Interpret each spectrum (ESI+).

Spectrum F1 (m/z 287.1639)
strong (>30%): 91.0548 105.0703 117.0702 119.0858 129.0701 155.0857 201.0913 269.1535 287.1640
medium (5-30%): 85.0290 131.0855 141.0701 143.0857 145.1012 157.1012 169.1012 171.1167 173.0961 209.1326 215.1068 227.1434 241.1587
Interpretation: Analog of 15-deoxy-PGJ2 (CCCCCC=CC=C1C(=O)C=CC1CC=CCCCC(=O)O); mass difference -30.0470, -C2H6. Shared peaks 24, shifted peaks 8. Likely C18H22O3, observed as [M+H]+. The link is tentative. Observed at 323 s.
Annotated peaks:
91.0548 C7H7+
105.0703 C8H9+
117.0702 C9H9+
119.0858 C9H11+
129.0701 C10H9+
131.0855 C10H11+
141.0701 C11H9+
143.0857 C11H11+
155.0857 C12H11+
157.1012 C12H13+
169.1012 C13H13+
171.1167 C13H15+
173.0961 C12H13O+
209.1326 C16H17+ (loss of C2H6O3)
241.1587 C17H21O+ (loss of CH2O2)
269.1535 C18H21O2+ (loss of H2O)
287.1640 precursor

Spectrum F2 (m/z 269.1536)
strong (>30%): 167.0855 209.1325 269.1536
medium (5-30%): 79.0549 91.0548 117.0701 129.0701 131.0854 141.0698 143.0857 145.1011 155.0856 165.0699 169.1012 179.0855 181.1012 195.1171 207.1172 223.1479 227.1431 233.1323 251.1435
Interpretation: Composition C18H21O2+; not identified further. Observed at 330 s.
Annotated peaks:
79.0549 C6H7+
91.0548 C7H7+
117.0701 C9H9+
129.0701 C10H9+
131.0854 C10H11+
141.0698 C11H9+
143.0857 C11H11+
145.1011 C11H13+
155.0856 C12H11+
165.0699 C13H9+
167.0855 C13H11+
169.1012 C13H13+
179.0855 C14H11+ (loss of C4H10O2)
181.1012 C14H13+ (loss of C4H8O2)
195.1171 C15H15+ (loss of C3H6O2)
207.1172 C16H15+ (loss of C2H6O2)
209.1325 C16H17+ (loss of C2H4O2)
223.1479 C17H19+ (loss of CH2O2)
227.1431 C16H19O+ (loss of C2H2O)
233.1323 C18H17+ (loss of 2 H2O)
251.1435 C18H19O+ (loss of H2O)
269.1536 precursor

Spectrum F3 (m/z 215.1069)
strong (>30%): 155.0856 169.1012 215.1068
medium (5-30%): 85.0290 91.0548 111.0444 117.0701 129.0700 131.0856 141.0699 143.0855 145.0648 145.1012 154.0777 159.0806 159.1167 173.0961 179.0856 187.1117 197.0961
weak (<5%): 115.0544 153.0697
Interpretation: Composition C14H15O2+; not identified further. May be an in-source fragment of F1. Observed at 326 s.
Annotated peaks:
85.0290 C4H5O2+
91.0548 C7H7+
111.0444 C6H7O2+
115.0544 C9H7+
117.0701 C9H9+ (loss of C5H6O2)
129.0700 C10H9+ (loss of C4H6O2)
131.0856 C10H11+ (loss of C4H4O2)
141.0699 C11H9+ (loss of C3H6O2)
143.0855 C11H11+ (loss of C3H4O2)
145.0648 C10H9O+ (loss of C4H6O)
145.1012 C11H13+ (loss of C3H2O2)
153.0697 C12H9+ (loss of C2H6O2)
154.0777 C12H10+•
155.0856 C12H11+ (loss of C2H4O2)
159.0806 C11H11O+ (loss of C3H4O)
159.1167 C12H15+ (loss of C2O2)
169.1012 C13H13+ (loss of CH2O2)
173.0961 C12H13O+ (loss of C2H2O)
179.0856 C14H11+ (loss of 2 H2O)
187.1117 C13H15O+ (loss of CO)
197.0961 C14H13O+ (loss of H2O)
215.1068 precursor

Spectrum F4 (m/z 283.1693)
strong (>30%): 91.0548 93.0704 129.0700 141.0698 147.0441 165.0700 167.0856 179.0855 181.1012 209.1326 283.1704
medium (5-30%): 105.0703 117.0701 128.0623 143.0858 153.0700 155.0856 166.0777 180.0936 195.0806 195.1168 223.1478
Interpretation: Composition C19H23O2+; not identified further. Observed at 347 s.
Annotated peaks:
91.0548 C7H7+
93.0704 C7H9+
105.0703 C8H9+
117.0701 C9H9+
128.0623 C10H8+•
129.0700 C10H9+
141.0698 C11H9+
143.0858 C11H11+
147.0441 C9H7O2+
153.0700 C12H9+
155.0856 C12H11+
165.0700 C13H9+
166.0777 C13H10+•
167.0856 C13H11+
179.0855 C14H11+
180.0936 C14H12+•
181.1012 C14H13+
195.0806 C14H11O+ (loss of C5H12O)
195.1168 C15H15+ (loss of C4H8O2)
209.1326 C16H17+ (loss of C3H6O2)
223.1478 C17H19+ (loss of C2H4O2)
283.1704 precursor

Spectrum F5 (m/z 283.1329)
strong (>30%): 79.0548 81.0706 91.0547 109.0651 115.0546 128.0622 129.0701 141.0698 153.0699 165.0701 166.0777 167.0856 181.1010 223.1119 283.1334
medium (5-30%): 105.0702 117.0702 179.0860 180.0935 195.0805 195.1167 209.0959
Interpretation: Composition C18H19O3+; not identified further. Observed at 331 s.
Annotated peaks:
79.0548 C6H7+
81.0706 C6H9+
91.0547 C7H7+
105.0702 C8H9+
109.0651 C7H9O+
115.0546 C9H7+
117.0702 C9H9+
128.0622 C10H8+•
129.0701 C10H9+
141.0698 C11H9+
153.0699 C12H9+
165.0701 C13H9+
166.0777 C13H10+•
167.0856 C13H11+
179.0860 C14H11+
180.0935 C14H12+•
181.1010 C14H13+
195.0805 C14H11O+ (loss of C4H8O2)
195.1167 C15H15+ (loss of C3H4O3)
209.0959 C15H13O+ (loss of C3H6O2)
223.1119 C16H15O+ (loss of C2H4O2)
283.1334 precursor

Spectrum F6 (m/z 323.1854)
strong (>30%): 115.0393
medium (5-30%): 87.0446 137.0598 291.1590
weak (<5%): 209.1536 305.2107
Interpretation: Ion C18H27O5+, likely [M+H]+ of C18H26O5; structure open. Observed at 325 s.
Annotated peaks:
87.0446 C4H7O2+
115.0393 C5H7O3+
137.0598 C8H9O2+
291.1590 C17H23O4+ (loss of CH4O)

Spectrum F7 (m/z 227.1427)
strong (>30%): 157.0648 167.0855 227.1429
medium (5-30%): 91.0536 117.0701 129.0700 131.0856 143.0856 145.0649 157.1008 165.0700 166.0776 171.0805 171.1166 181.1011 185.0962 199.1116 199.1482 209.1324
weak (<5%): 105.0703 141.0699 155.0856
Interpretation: Composition C16H19O+; not identified further. Co-elutes with F1, which gives this ion as a fragment: possibly formed in the source. Observed at 322 s.
Annotated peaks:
91.0536 C7H7+
105.0703 C8H9+
117.0701 C9H9+
129.0700 C10H9+ (loss of C6H10O)
131.0856 C10H11+ (loss of C6H8O)
141.0699 C11H9+ (loss of C5H10O)
143.0856 C11H11+ (loss of C5H8O)
145.0649 C10H9O+ (loss of C6H10)
155.0856 C12H11+ (loss of C4H8O)
157.0648 C11H9O+ (loss of C5H10)
157.1008 C12H13+ (loss of C4H6O)
165.0700 C13H9+ (loss of C3H10O)
166.0776 C13H10+•
167.0855 C13H11+ (loss of C3H8O)
171.0805 C12H11O+ (loss of C4H8)
171.1166 C13H15+ (loss of C3H4O)
181.1011 C14H13+ (loss of C2H6O)
185.0962 C13H13O+ (loss of C3H6)
199.1116 C14H15O+ (loss of C2H4)
199.1482 C15H19+ (loss of CO)
209.1324 C16H17+ (loss of H2O)
227.1429 precursor

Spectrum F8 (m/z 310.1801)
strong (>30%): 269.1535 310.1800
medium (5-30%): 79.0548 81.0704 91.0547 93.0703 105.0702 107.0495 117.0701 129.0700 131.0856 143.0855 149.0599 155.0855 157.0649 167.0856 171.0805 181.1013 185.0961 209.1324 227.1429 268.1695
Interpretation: Ion formula probably C20H24NO2+. Observed at 323 s.
Annotated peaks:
79.0548 C6H7+
81.0704 C6H9+
91.0547 C7H7+
93.0703 C7H9+
105.0702 C8H9+
107.0495 C7H7O+
117.0701 C9H9+
129.0700 C10H9+
131.0856 C10H11+
143.0855 C11H11+
149.0599 C9H9O2+
155.0855 C12H11+
157.0649 C11H9O+
167.0856 C13H11+
171.0805 C12H11O+
181.1013 C14H13+
185.0961 C13H13O+
209.1324 C16H17+
227.1429 C16H19O+ (loss of C4H5NO)
268.1695 C18H22NO+ (loss of C2H2O)
269.1535 C18H21O2+ (loss of C2H3N)
310.1800 precursor

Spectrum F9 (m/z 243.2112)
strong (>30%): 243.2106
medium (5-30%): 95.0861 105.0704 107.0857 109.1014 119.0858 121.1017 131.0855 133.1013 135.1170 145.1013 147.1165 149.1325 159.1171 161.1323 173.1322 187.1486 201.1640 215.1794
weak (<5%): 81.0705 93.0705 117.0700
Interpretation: Composition C18H27+; not identified further. Observed at 341 s.
Chance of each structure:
CC(=CCO)C1=CC2=C(CCCC1)CCCC2(C)C as [M+H-H2O]+, p=6%
CC1=CCC2(O)C(C)(C)C3CC1C2(C)CC3=C(C)C as [M+H-H2O]+, p=4%
C=C1C=C2CCC3CCCC2(C3C)C2C1C2(C)C as [M+H]+, p=3%
not listed, p=87%
Annotated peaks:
81.0705 C6H9+
93.0705 C7H9+
95.0861 C7H11+
105.0704 C8H9+
107.0857 C8H11+
109.1014 C8H13+
117.0700 C9H9+
119.0858 C9H11+
121.1017 C9H13+
131.0855 C10H11+
133.1013 C10H13+
135.1170 C10H15+
145.1013 C11H13+ (loss of C7H14)
147.1165 C11H15+ (loss of C7H12)
149.1325 C11H17+ (loss of C7H10)
159.1171 C12H15+ (loss of C6H12)
161.1323 C12H17+ (loss of C6H10)
173.1322 C13H17+ (loss of C5H10)
187.1486 C14H19+ (loss of C4H8)
201.1640 C15H21+ (loss of C3H6)
215.1794 C16H23+ (loss of C2H4)
243.2106 precursor

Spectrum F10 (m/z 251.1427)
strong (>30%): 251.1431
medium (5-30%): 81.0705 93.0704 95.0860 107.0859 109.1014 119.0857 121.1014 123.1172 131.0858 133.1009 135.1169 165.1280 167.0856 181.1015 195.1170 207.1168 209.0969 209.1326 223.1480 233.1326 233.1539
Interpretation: Composition C18H19O+; not identified further. Observed at 329 s.
Annotated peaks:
81.0705 C6H9+
93.0704 C7H9+
95.0860 C7H11+
107.0859 C8H11+
109.1014 C8H13+
119.0857 C9H11+
121.1014 C9H13+
131.0858 C10H11+
133.1009 C10H13+
135.1169 C10H15+
167.0856 C13H11+ (loss of C5H8O)
181.1015 C14H13+ (loss of C4H6O)
195.1170 C15H15+ (loss of C3H4O)
207.1168 C16H15+ (loss of C2H4O)
209.0969 C15H13O+ (loss of C3H6)
209.1326 C16H17+ (loss of C2H2O)
223.1480 C17H19+ (loss of CO)
233.1326 C18H17+ (loss of H2O)
251.1431 precursor

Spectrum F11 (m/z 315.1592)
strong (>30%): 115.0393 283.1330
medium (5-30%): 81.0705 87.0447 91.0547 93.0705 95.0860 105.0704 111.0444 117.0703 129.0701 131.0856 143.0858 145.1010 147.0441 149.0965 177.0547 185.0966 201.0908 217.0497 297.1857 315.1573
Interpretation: Composition C19H23O4+; not identified further. Observed at 328 s.
Annotated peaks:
81.0705 C6H9+
87.0447 C4H7O2+
91.0547 C7H7+
93.0705 C7H9+
95.0860 C7H11+
105.0704 C8H9+
111.0444 C6H7O2+
115.0393 C5H7O3+
117.0703 C9H9+
129.0701 C10H9+
131.0856 C10H11+
143.0858 C11H11+
145.1010 C11H13+
147.0441 C9H7O2+
149.0965 C10H13O+
177.0547 C10H9O3+
185.0966 C13H13O+
201.0908 C13H13O2+
217.0497 C12H9O4+ (loss of C7H14)
283.1330 C18H19O3+ (loss of CH4O)
315.1573 precursor

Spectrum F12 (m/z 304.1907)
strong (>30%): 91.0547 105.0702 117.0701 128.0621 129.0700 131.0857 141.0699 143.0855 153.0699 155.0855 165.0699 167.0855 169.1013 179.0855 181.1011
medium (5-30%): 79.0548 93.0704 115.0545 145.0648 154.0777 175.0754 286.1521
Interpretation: Ion C18H26NO3+, likely [M+NH4]+ of C18H22O3; structure open. Observed at 329 s.
Annotated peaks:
79.0548 C6H7+
91.0547 C7H7+
93.0704 C7H9+
105.0702 C8H9+
115.0545 C9H7+
117.0701 C9H9+
128.0621 C10H8+•
129.0700 C10H9+
131.0857 C10H11+
141.0699 C11H9+
143.0855 C11H11+
145.0648 C10H9O+
153.0699 C12H9+
154.0777 C12H10+•
155.0855 C12H11+
165.0699 C13H9+
167.0855 C13H11+
169.1013 C13H13+
175.0754 C11H11O2+

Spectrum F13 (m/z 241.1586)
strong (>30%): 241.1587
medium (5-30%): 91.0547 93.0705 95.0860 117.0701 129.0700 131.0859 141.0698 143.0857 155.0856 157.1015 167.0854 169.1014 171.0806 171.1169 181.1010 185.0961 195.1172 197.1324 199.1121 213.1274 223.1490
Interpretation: Composition C17H21O+; not identified further. Observed at 326 s.
Annotated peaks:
91.0547 C7H7+
93.0705 C7H9+
95.0860 C7H11+
117.0701 C9H9+
129.0700 C10H9+
131.0859 C10H11+
141.0698 C11H9+
143.0857 C11H11+ (loss of C6H10O)
155.0856 C12H11+ (loss of C5H10O)
157.1015 C12H13+ (loss of C5H8O)
167.0854 C13H11+ (loss of C4H10O)
169.1014 C13H13+ (loss of C4H8O)
171.0806 C12H11O+ (loss of C5H10)
171.1169 C13H15+ (loss of C4H6O)
181.1010 C14H13+ (loss of C3H8O)
185.0961 C13H13O+ (loss of C4H8)
195.1172 C15H15+ (loss of C2H6O)
197.1324 C15H17+ (loss of C2H4O)
199.1121 C14H15O+ (loss of C3H6)
213.1274 C15H17O+ (loss of C2H4)
223.1490 C17H19+ (loss of H2O)
241.1587 precursor

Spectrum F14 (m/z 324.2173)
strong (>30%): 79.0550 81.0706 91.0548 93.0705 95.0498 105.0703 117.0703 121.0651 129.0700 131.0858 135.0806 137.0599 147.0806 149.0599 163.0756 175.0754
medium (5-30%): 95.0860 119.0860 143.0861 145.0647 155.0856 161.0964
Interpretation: Composition C18H30NO4+; not identified further. Observed at 334 s.
Annotated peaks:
79.0550 C6H7+
81.0706 C6H9+
91.0548 C7H7+
93.0705 C7H9+
95.0498 C6H7O+
95.0860 C7H11+
105.0703 C8H9+
117.0703 C9H9+
119.0860 C9H11+
121.0651 C8H9O+
129.0700 C10H9+
131.0858 C10H11+
135.0806 C9H11O+
137.0599 C8H9O2+
143.0861 C11H11+
145.0647 C10H9O+
147.0806 C10H11O+
149.0599 C9H9O2+
155.0856 C12H11+
161.0964 C11H13O+
163.0756 C10H11O2+
175.0754 C11H11O2+

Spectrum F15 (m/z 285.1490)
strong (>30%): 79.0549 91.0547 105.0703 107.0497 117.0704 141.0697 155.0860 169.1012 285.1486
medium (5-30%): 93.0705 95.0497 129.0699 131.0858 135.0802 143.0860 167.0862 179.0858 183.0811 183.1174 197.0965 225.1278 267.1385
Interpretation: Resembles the [M+H]+ spectrum of Trenbolone (CC12C=CC3=C4CCC(=O)C=C4CCC3C1CCC2O, m/z 271.1693); the precursor differs by +O -H2. (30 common, 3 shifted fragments) Ion C18H21O3+, neutral C18H20O3. The formula is firmer than the structure. Observed at 339 s.
Annotated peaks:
79.0549 C6H7+
91.0547 C7H7+
93.0705 C7H9+
95.0497 C6H7O+
105.0703 C8H9+
107.0497 C7H7O+
117.0704 C9H9+
129.0699 C10H9+
131.0858 C10H11+
135.0802 C9H11O+
141.0697 C11H9+
143.0860 C11H11+
155.0860 C12H11+
167.0862 C13H11+
169.1012 C13H13+
179.0858 C14H11+
183.0811 C13H11O+
183.1174 C14H15+
197.0965 C14H13O+ (loss of C4H8O2)
285.1486 precursor

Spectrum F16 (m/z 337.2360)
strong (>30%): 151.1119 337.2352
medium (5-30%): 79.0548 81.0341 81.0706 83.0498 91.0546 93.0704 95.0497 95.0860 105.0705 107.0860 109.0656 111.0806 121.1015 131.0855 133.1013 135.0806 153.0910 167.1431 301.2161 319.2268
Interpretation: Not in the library, but it fragments like FA 18:3;O offset by +42.0106 = +C2H2O. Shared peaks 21, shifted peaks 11. So [M+H]+ of C20H32O4. The link is tentative. Observed at 343 s.
Annotated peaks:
79.0548 C6H7+
81.0341 C5H5O+
81.0706 C6H9+
83.0498 C5H7O+
91.0546 C7H7+
93.0704 C7H9+
95.0497 C6H7O+
95.0860 C7H11+
105.0705 C8H9+
107.0860 C8H11+
109.0656 C7H9O+
111.0806 C7H11O+
121.1015 C9H13+
131.0855 C10H11+
133.1013 C10H13+
135.0806 C9H11O+
151.1119 C10H15O+
153.0910 C9H13O2+
301.2161 C20H29O2+ (loss of 2 H2O)
319.2268 C20H31O3+ (loss of H2O)
337.2352 precursor

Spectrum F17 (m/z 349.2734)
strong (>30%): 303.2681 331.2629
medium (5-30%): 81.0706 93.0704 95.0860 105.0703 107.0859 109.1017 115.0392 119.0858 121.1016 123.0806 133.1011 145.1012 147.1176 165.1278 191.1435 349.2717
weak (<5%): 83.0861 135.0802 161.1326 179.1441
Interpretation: Composition C22H37O3+; not identified further. Observed at 343 s.
Chance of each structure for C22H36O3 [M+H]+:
CC=Cc1oc(CCCCCCCCCCCCC(=O)O)c(C)c1C (in silico), p=6%
CCCC=Cc1oc(CCCCCCCCCCC(=O)O)c(C)c1C, p=6%
not listed, p=88%
Annotated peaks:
81.0706 C6H9+
83.0861 C6H11+
93.0704 C7H9+
95.0860 C7H11+
105.0703 C8H9+
107.0859 C8H11+
109.1017 C8H13+
115.0392 C5H7O3+
119.0858 C9H11+
121.1016 C9H13+
123.0806 C8H11O+
133.1011 C10H13+
135.0802 C9H11O+
145.1012 C11H13+
147.1176 C11H15+
161.1326 C12H17+
165.1278 C11H17O+
179.1441 C12H19O+
191.1435 C13H19O+
303.2681 C21H35O+ (loss of CH2O2)
331.2629 C22H35O2+ (loss of H2O)
349.2717 precursor

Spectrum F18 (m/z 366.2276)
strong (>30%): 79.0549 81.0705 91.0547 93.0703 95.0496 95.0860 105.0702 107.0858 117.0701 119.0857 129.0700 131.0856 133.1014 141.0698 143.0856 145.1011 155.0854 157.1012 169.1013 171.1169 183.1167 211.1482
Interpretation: Ion C20H32NO5+, likely [M+NH4]+ of C20H28O5; structure open. Observed at 320 s.
Annotated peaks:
79.0549 C6H7+
81.0705 C6H9+
91.0547 C7H7+
93.0703 C7H9+
95.0496 C6H7O+
95.0860 C7H11+
105.0702 C8H9+
107.0858 C8H11+
117.0701 C9H9+
119.0857 C9H11+
129.0700 C10H9+
131.0856 C10H11+
133.1014 C10H13+
141.0698 C11H9+
143.0856 C11H11+
145.1011 C11H13+
155.0854 C12H11+
157.1012 C12H13+
169.1013 C13H13+
171.1169 C13H15+
183.1167 C14H15+

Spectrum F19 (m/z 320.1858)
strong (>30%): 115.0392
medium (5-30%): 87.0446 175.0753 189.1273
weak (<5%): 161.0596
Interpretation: Composition C18H26NO4+; not identified further. Observed at 326 s.
Annotated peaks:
87.0446 C4H7O2+
115.0392 C5H7O3+
175.0753 C11H11O2+
189.1273 C13H17O+

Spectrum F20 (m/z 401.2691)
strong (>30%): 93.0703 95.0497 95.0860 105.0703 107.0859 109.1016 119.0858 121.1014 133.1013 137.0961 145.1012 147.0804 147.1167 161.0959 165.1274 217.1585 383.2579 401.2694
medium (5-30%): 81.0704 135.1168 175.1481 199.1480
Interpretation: Composition C25H37O4+; not identified further. Observed at 328 s.
Annotated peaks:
81.0704 C6H9+
93.0703 C7H9+
95.0497 C6H7O+
95.0860 C7H11+
105.0703 C8H9+
107.0859 C8H11+
109.1016 C8H13+
119.0858 C9H11+
121.1014 C9H13+
133.1013 C10H13+
135.1168 C10H15+
137.0961 C9H13O+
145.1012 C11H13+
147.0804 C10H11O+
147.1167 C11H15+
161.0959 C11H13O+
165.1274 C11H17O+
175.1481 C13H19+
199.1480 C15H19+
217.1585 C15H21O+
383.2579 C25H35O3+ (loss of H2O)
401.2694 precursor

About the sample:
Sample origin: Stachytarpheta cayennensis
Mass spectrometer: Q Exactive
Sample metadata: extract: methanol-water (4:1); material: plant; method: C18 reverse phase, positive mode, Q Exactive; latitude and longitude as deposited: 21.64 N, 158.07 W
Dataset: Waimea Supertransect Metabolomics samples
